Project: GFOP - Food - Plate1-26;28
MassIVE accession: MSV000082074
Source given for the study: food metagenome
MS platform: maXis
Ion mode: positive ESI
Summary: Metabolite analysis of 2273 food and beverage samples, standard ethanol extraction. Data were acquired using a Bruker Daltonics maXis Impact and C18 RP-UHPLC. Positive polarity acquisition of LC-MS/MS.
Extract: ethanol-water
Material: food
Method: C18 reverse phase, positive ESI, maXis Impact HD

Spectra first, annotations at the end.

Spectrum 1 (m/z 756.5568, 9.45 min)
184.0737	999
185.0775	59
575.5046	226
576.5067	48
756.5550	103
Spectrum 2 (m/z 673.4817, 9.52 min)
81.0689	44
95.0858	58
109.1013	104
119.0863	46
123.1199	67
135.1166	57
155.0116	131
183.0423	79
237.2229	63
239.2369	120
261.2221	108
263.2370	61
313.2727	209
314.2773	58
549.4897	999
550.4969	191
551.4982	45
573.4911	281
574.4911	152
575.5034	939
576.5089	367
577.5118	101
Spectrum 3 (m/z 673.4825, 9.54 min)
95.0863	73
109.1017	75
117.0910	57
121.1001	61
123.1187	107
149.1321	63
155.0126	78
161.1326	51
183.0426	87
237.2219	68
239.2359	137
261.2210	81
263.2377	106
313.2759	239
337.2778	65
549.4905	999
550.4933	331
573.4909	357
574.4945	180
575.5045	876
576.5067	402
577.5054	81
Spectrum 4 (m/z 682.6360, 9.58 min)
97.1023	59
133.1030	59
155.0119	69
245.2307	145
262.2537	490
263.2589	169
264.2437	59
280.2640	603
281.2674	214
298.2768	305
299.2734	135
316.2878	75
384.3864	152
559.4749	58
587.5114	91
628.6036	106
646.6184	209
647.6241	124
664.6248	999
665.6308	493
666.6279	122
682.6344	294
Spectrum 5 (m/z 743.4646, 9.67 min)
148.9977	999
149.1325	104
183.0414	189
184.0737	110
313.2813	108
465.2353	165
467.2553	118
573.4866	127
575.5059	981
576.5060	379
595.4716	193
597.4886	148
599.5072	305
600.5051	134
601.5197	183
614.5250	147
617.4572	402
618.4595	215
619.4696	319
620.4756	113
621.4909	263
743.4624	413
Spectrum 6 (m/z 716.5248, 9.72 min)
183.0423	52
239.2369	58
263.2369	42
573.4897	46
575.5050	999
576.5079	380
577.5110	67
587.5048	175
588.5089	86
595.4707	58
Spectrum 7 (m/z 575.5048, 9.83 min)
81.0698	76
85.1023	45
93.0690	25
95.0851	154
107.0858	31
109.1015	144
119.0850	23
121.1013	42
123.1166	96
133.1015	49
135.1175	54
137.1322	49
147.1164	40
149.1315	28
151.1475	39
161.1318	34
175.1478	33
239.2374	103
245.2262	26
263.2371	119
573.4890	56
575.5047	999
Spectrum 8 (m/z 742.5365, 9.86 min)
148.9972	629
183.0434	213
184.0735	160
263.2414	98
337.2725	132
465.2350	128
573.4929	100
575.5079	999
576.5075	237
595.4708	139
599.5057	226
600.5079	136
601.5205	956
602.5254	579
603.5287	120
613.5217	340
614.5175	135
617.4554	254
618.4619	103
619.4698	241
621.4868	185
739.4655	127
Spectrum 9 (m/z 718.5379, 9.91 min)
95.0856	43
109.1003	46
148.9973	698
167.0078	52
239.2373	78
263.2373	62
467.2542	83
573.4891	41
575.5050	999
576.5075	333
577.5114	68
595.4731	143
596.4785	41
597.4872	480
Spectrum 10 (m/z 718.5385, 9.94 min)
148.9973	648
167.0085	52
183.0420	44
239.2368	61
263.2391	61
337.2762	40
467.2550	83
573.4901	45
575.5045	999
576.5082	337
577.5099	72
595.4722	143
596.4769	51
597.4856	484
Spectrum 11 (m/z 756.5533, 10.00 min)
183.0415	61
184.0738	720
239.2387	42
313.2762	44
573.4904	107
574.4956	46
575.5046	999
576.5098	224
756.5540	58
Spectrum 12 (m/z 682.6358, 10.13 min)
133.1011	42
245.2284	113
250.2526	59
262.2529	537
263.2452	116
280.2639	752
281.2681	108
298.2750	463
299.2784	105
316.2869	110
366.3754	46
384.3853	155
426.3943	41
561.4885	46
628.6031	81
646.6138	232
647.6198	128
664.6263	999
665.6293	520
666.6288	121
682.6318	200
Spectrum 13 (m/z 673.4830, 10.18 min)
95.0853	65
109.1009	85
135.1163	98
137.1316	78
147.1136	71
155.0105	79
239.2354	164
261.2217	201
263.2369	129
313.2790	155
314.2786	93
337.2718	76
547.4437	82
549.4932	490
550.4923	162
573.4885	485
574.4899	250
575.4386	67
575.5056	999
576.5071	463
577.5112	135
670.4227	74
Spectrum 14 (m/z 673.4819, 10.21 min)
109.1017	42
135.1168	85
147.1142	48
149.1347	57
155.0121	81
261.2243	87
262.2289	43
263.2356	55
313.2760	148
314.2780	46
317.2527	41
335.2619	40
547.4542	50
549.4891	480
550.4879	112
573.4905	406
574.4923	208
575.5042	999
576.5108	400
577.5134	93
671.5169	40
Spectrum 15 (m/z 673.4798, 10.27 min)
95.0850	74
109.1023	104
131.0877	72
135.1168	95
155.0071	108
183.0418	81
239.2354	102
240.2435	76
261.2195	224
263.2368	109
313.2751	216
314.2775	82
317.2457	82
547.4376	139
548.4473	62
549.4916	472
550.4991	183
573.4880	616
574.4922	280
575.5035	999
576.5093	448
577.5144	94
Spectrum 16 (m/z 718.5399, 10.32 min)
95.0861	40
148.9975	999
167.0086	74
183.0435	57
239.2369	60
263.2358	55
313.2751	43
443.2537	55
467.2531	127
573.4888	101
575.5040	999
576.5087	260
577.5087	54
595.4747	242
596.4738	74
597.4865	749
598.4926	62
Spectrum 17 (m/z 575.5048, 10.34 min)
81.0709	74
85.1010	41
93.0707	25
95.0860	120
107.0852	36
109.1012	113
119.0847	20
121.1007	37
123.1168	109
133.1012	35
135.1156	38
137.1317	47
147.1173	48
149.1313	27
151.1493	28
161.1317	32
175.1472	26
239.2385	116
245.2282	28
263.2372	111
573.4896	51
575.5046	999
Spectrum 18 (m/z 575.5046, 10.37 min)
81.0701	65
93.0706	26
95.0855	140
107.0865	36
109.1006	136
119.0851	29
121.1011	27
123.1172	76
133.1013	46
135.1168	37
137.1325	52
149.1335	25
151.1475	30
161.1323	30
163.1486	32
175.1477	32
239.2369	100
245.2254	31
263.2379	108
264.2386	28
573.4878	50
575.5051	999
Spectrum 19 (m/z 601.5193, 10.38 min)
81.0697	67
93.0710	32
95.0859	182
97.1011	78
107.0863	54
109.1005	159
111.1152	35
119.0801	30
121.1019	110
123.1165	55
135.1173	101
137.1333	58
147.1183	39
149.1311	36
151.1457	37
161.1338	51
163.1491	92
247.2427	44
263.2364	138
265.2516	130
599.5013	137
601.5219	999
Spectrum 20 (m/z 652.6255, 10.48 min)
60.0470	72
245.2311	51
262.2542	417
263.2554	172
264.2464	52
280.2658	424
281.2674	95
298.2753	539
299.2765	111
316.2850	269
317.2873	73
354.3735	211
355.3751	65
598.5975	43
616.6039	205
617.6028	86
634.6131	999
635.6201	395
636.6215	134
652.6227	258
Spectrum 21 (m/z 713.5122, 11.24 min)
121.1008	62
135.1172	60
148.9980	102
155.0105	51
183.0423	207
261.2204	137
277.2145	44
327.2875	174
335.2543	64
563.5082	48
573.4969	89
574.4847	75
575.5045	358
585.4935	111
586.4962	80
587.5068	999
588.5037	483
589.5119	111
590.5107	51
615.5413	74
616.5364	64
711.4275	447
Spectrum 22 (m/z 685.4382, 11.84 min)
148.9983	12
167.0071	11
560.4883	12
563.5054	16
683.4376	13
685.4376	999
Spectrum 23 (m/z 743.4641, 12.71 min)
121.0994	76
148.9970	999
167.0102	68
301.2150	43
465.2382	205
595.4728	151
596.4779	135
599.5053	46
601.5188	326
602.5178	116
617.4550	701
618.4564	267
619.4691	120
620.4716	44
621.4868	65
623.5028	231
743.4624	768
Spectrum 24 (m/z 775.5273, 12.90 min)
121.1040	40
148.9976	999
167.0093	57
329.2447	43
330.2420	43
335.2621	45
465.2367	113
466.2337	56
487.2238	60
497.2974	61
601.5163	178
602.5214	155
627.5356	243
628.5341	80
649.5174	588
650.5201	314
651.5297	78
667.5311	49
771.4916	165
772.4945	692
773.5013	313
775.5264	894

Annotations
1 (756.5568): Fragments are those of a phosphatidylcholine. Mass fits PC 34:3, C42H78NO8P, as [M+H]+.
Assigned peaks: 184.0737 C5H15NO4P+; 575.5046 C37H67O4+; 756.5550 C42H79NO8P+ precursor
2 (673.4817): Ion C37H70O8P+, likely [M+H]+ of C37H69O8P; structure open. Likely class: Glycerophospholipids.
Assigned peaks: 81.0689 C6H9+; 95.0858 C7H11+; 109.1013 C8H13+; 119.0863 C9H11+; 135.1166 C10H15+; 239.2369 C16H31O+; 261.2221 C18H29O+; 263.2370 C18H31O+; 313.2727 C19H37O3+; 549.4897 C35H65O4+; 573.4911 C37H65O4+; 575.5034 C37H67O4+
3 (673.4825): Ion C37H70O8P+, likely [M+H]+ of C37H69O8P; structure open. Likely class: Glycerophospholipids.
Assigned peaks: 95.0863 C7H11+; 109.1017 C8H13+; 117.0910 C6H13O2+; 121.1001 C9H13+; 149.1321 C11H17+; 161.1326 C12H17+; 237.2219 C16H29O+; 239.2359 C16H31O+; 261.2210 C18H29O+; 263.2377 C18H31O+; 549.4905 C35H65O4+; 573.4909 C37H65O4+; 574.4945 C37H66O4+•; 575.5045 C37H67O4+
4 (682.6360): Ion C42H84NO5+, likely [M+H]+ of C42H83NO5; structure open. Likely class: Sphingolipids.
Assigned peaks: 262.2537 C18H32N+; 280.2640 C18H34NO+; 299.2734 C22H35+; 628.6036 C42H78NO2+; 664.6248 C42H82NO4+; 682.6344 C42H84NO5+ precursor
5 (743.4646): Ion C41H69NaO8P+, likely [M+Na]+ of C41H69O8P; structure open. Likely class: Glycerophospholipids.
Candidates for C41H69O8P [M+Na]+, with the chance of each: CCC=CCC=CCC=CCCCCCCCC(=O)OCC(COP(=O)(O)OCC)OC(=O)CCCCCCCC=CCC=CCC=CCC 18%; CCC=CCC=CCC=CCCCCCCCCCC(=O)OC(COC(=O)CCCCCC=CCC=CCC=CCC)COP(=O)(O)OCC 15%; other 67%
Assigned peaks: 148.9977 C2H7NaO4P+; 149.1325 C11H17+; 184.0737 C9H12O4+•; 465.2353 C23H39NaO6P+; 575.5059 C37H67O4+; 599.5072 C39H67O4+; 601.5197 C39H69O4+; 619.4696 C39H64NaO4+; 743.4624 C41H69NaO8P+ precursor
6 (716.5248): Fragments are those of a phosphatidylethanolamine. Mass fits PE 34:2, C39H74NO8P, as [M+H]+.
Assigned peaks: 239.2369 C16H31O+; 263.2369 C18H31O+; 573.4897 C37H65O4+; 575.5050 C37H67O4+; 587.5048 C38H67O4+; 595.4707 C32H68O7P+
7 (575.5048): Ion C37H67O4+, likely [M+H-H2O]+ of C37H68O5; structure open. Likely class: Glycerolipids.
Assigned peaks: 81.0698 C6H9+; 93.0690 C7H9+; 95.0851 C7H11+; 107.0858 C8H11+; 109.1015 C8H13+; 119.0850 C9H11+; 121.1013 C9H13+; 123.1166 C9H15+; 133.1015 C10H13+; 135.1175 C10H15+; 137.1322 C10H17+; 147.1164 C11H15+; 149.1315 C11H17+; 151.1475 C11H19+; 161.1318 C12H17+; 175.1478 C13H19+; 239.2374 C16H31O+; 245.2262 C18H29+; 263.2371 C18H31O+; 575.5047 C37H67O4+ precursor
8 (742.5365): Composition C41H77NO8P+; not identified further. Likely class: Glycerophospholipids.
Assigned peaks: 184.0735 C5H15NO4P+; 337.2725 C21H37O3+; 599.5057 C39H67O4+; 600.5079 C35H71NO4P+; 601.5205 C39H69O4+; 602.5254 C35H73NO4P+; 613.5217 C40H69O4+; 617.4554 C34H66O7P+; 619.4698 C34H68O7P+; 621.4868 C34H70O7P+
9 (718.5379): Composition C39H77NO8P+; not identified further. Likely class: Glycerophospholipids.
Assigned peaks: 95.0856 C7H11+; 109.1003 C8H13+; 239.2373 C16H31O+; 263.2373 C18H31O+; 573.4891 C37H65O4+; 575.5050 C37H67O4+; 597.4872 C32H70O7P+
10 (718.5385): Composition C39H77NO8P+; not identified further. Likely class: Glycerophospholipids.
Assigned peaks: 239.2368 C16H31O+; 573.4901 C37H65O4+; 575.5045 C37H67O4+; 597.4856 C32H70O7P+
11 (756.5533): PC 34:3, C42H78NO8P, [M+H]+; phosphatidylcholine by its class-specific fragments. Sum composition; the individual chains are not resolved.
Assigned peaks: 184.0738 C5H15NO4P+; 575.5046 C37H67O4+; 756.5540 C42H79NO8P+ precursor
12 (682.6358): Ion C42H84NO5+, likely [M+H]+ of C42H83NO5; structure open. Likely class: Sphingolipids.
Assigned peaks: 133.1011 C10H13+; 250.2526 C17H32N+; 262.2529 C18H32N+; 280.2639 C18H34NO+; 298.2750 C18H36NO2+; 384.3853 C24H50NO2+; 426.3943 C26H52NO3+; 628.6031 C42H78NO2+; 646.6138 C42H80NO3+; 664.6263 C42H82NO4+; 682.6318 C42H84NO5+ precursor
13 (673.4830): Ion C37H70O8P+, likely [M+H]+ of C37H69O8P; structure open. Likely class: Glycerophospholipids.
Assigned peaks: 95.0853 C7H11+; 109.1009 C8H13+; 135.1163 C10H15+; 137.1316 C10H17+; 155.0105 C3H8O5P+; 239.2354 C16H31O+; 261.2217 C18H29O+; 263.2369 C18H31O+; 337.2718 C21H37O3+; 573.4885 C37H65O4+; 575.5056 C37H67O4+
14 (673.4819): Ion C37H70O8P+, likely [M+H]+ of C37H69O8P; structure open. Likely class: Glycerophospholipids.
Assigned peaks: 109.1017 C8H13+; 135.1168 C10H15+; 263.2356 C18H31O+; 549.4891 C35H65O4+; 573.4905 C37H65O4+; 574.4923 C37H66O4+•; 575.5042 C37H67O4+
15 (673.4798): Ion C37H70O8P+, likely [M+H]+ of C37H69O8P; structure open. Likely class: Glycerophospholipids.
Assigned peaks: 95.0850 C7H11+; 135.1168 C10H15+; 239.2354 C16H31O+; 261.2195 C18H29O+; 263.2368 C18H31O+; 313.2751 C19H37O3+; 317.2457 C21H33O2+; 547.4376 C34H59O5+; 573.4880 C37H65O4+; 575.5035 C37H67O4+
16 (718.5399): Composition C39H77NO8P+; not identified further. Likely class: Glycerophospholipids.
Assigned peaks: 95.0861 C7H11+; 239.2369 C16H31O+; 263.2358 C18H31O+; 313.2751 C19H37O3+; 573.4888 C37H65O4+; 575.5040 C37H67O4+; 595.4747 C35H66NO4P+•; 597.4865 C32H70O7P+
17 (575.5048): Ion C37H67O4+, likely [M+H-H2O]+ of C37H68O5; structure open. Likely class: Glycerolipids.
Assigned peaks: 81.0709 C6H9+; 85.1010 C6H13+; 93.0707 C7H9+; 95.0860 C7H11+; 107.0852 C8H11+; 109.1012 C8H13+; 119.0847 C9H11+; 121.1007 C9H13+; 123.1168 C9H15+; 133.1012 C10H13+; 137.1317 C10H17+; 147.1173 C11H15+; 149.1313 C11H17+; 161.1317 C12H17+; 175.1472 C13H19+; 263.2372 C18H31O+; 575.5046 C37H67O4+ precursor
18 (575.5046): Ion C37H67O4+, likely [M+H-H2O]+ of C37H68O5; structure open. Likely class: Glycerolipids.
Assigned peaks: 81.0701 C6H9+; 93.0706 C7H9+; 95.0855 C7H11+; 107.0865 C8H11+; 109.1006 C8H13+; 119.0851 C9H11+; 121.1011 C9H13+; 123.1172 C9H15+; 133.1013 C10H13+; 135.1168 C10H15+; 137.1325 C10H17+; 149.1335 C11H17+; 151.1475 C11H19+; 161.1323 C12H17+; 163.1486 C12H19+; 175.1477 C13H19+; 239.2369 C16H31O+; 245.2254 C18H29+; 263.2379 C18H31O+; 575.5051 C37H67O4+ precursor
19 (601.5193): Ion C39H69O4+, likely [M+H-H2O]+ of C39H70O5; structure open.
Assigned peaks: 81.0697 C6H9+; 95.0859 C7H11+; 97.1011 C7H13+; 107.0863 C8H11+; 109.1005 C8H13+; 121.1019 C9H13+; 123.1165 C9H15+; 135.1173 C10H15+; 137.1333 C10H17+; 163.1491 C12H19+; 247.2427 C18H31+; 263.2364 C18H31O+; 265.2516 C18H33O+; 601.5219 C39H69O4+ precursor
20 (652.6255): Ion C41H82NO4+, likely [M+H]+ of C41H81NO4; structure open. Likely class: Sphingolipids.
Assigned peaks: 262.2542 C18H32N+; 298.2753 C18H36NO2+; 316.2850 C18H38NO3+; 354.3735 C23H48NO+; 616.6039 C41H78NO2+; 634.6131 C41H80NO3+; 652.6227 C41H82NO4+ precursor
21 (713.5122): Ion C40H74O8P+, likely [M+H]+ of C40H73O8P; structure open. Likely class: Glycerophospholipids.
Candidates for C40H73O8P [M+H]+, with the chance of each: CCC=CCC=CCC=CCCCCCCCC(=O)OC(COC(=O)CCCCCCCCCCCCCCCC)COP(=O)(O)OCC 30%; CCC=CCC=CCC=CCCCCCCCC(=O)OCC(COP(=O)(O)OCC)OC(=O)CCCCCCCCCCCCCCCC (in silico) 3%; other 67%
Assigned peaks: 121.1008 C9H13+; 135.1172 C10H15+; 155.0105 C3H8O5P+; 261.2204 C18H29O+; 277.2145 C18H29O2+; 327.2875 C20H39O3+; 573.4969 C34H70O4P+; 575.5045 C37H67O4+; 587.5068 C38H67O4+
22 (685.4382): Not annotated.
23 (743.4641): Ion C41H69NaO8P+, likely [M+Na]+ of C41H69O8P; structure open. Likely class: Glycerophospholipids.
Candidates for C41H69O8P [M+Na]+, with the chance of each: CCC=CCC=CCC=CCCCCCCCC(=O)OCC(COP(=O)(O)OCC)OC(=O)CCCCCCCC=CCC=CCC=CCC 52%; CCC=CCC=CCC=CCCCCCCCCCC(=O)OC(COC(=O)CCCCCC=CCC=CCC=CCC)COP(=O)(O)OCC 11%; other 37%
Assigned peaks: 148.9970 C2H7NaO4P+; 599.5053 C39H67O4+; 601.5188 C39H69O4+; 619.4691 C39H64NaO4+; 621.4868 C39H66NaO4+; 623.5028 C39H68NaO4+; 743.4624 C41H69NaO8P+ precursor
24 (775.5273): Ion C43H77NaO8P+, likely [M+Na]+ of C43H77O8P; structure open. Likely class: Glycerophospholipids.
Candidates for C43H77O8P [M+Na]+, with the chance of each: CCC=CCC=CCC=CCCCCCCCC(=O)OC(COC(=O)CCCCCCCCCC=CCCCCCCCC)COP(=O)(O)OCC 14%; CCC=CCC=CCC=CCCCCCCCC(=O)OCC(COP(=O)(O)OCC)OC(=O)CCCCCCCCCC=CCCCCCCCC (in silico) 4%; other 82%
Assigned peaks: 148.9976 C2H7NaO4P+; 329.2447 C20H34NaO2+; 497.2974 C25H47NaO6P+; 651.5297 C41H72NaO4+; 775.5264 C43H77NaO8P+ precursor
